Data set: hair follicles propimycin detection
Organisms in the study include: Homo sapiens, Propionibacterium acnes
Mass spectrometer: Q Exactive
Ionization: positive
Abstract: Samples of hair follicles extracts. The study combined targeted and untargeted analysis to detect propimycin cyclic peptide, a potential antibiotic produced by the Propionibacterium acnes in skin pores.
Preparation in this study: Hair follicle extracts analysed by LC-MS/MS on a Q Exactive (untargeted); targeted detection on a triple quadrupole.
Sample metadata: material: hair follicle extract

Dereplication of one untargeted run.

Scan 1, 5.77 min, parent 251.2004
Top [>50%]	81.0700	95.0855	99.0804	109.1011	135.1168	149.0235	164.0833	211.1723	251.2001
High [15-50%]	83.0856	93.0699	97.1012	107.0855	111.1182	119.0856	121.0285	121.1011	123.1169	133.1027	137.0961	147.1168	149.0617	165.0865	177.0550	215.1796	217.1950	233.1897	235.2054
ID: Fragment formulas: 137.0961 C9H13O+, 109.1011 C8H13+, 99.0804 C6H11O+, 95.0855 C7H11+, 83.0856 C6H11+, 81.0700 C6H9+. The ion is C16H27O2+.

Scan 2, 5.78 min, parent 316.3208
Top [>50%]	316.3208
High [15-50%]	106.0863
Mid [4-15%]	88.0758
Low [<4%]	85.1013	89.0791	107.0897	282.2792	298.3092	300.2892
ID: Assigned ions: 298.3092 C19H40NO+, 85.1013 C6H13+. The ion is C19H42NO2+.

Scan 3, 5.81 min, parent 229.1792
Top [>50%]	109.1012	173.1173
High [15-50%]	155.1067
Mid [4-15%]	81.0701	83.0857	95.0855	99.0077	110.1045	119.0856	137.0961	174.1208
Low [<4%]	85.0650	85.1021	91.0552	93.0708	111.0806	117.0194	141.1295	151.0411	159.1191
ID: Main product ions: 173.1173 C9H17O3+, 155.1067 C9H15O2+, 109.1012 C8H13+. Ion C13H25O3+, likely [M+H]+ of C13H24O3; structure open. Likely class: Fatty Acyls.
Candidates for C13H24O3 [M+H]+, with the chance of each: butyl 9-oxononanoate, CCCCOC(=O)CCCCCCCC=O, p=0.15; butyl 8-oxononanoate, CCCCOC(=O)CCCCCCC(C)=O, p=0.05; something else, p=0.80
